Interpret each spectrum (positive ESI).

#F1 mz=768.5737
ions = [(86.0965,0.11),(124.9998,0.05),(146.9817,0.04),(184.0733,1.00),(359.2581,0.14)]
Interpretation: No confident match or formula. It comes off at 8.7 min.

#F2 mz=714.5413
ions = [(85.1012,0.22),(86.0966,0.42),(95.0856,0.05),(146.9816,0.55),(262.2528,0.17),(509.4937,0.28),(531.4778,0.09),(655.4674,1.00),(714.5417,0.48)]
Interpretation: Lipid LPC 30:0 (C38H78NO7P, [M+Na]+); chains and positions are not fixed. It comes off at 8.8 min.
Assigned peaks: 85.1012 = C6H13+; 86.0966 = C5H12N+; 95.0856 = C7H11+; 146.9816 = C2H5NaO4P+; 262.2528 = C18H32N+; 509.4937 = C33H65O3+; 655.4674 = C35H69NaO7P+ loss of C3H9N; 714.5417 = C38H78NNaO7P+ precursor

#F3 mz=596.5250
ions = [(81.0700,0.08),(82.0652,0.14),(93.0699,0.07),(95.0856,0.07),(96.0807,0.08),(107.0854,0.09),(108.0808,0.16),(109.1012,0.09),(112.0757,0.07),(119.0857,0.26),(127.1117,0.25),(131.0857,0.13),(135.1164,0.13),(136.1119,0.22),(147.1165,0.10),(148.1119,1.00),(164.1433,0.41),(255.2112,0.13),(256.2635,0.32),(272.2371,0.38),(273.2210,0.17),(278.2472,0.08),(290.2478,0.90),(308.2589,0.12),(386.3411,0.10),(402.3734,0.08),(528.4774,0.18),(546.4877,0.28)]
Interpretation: Best ion formula, uncertain: C36H70NO5+. It comes off at 9.0 min.
Assigned peaks: 81.0700 = C6H9+; 82.0652 = C5H8N+; 93.0699 = C7H9+; 95.0856 = C7H11+; 96.0807 = C6H10N+; 107.0854 = C8H11+; 108.0808 = C7H10N+; 109.1012 = C8H13+; 112.0757 = C6H10NO+; 119.0857 = C9H11+; 127.1117 = C8H15O+; 131.0857 = C10H11+; 135.1164 = C10H15+; 136.1119 = C9H14N+; 147.1165 = C11H15+; 148.1119 = C10H14N+; 164.1433 = C11H18N+; 255.2112 = C19H27+; 256.2635 = C16H34NO+; 272.2371 = C19H30N+; 273.2210 = C19H29O+; 278.2472 = C18H32NO+; 290.2478 = C19H32NO+; 308.2589 = C19H34NO2+; 528.4774 = C35H62NO2+ loss of CH8O3; 546.4877 = C35H64NO3+ loss of CH6O2

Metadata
Organism or sample type: Tunicata
MS platform: 6545 Q-TOF LC/MS
Preparation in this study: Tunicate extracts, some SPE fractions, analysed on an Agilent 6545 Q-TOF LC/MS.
Material: tunicate
Method: Agilent 6545 Q-TOF LC/MS
Title: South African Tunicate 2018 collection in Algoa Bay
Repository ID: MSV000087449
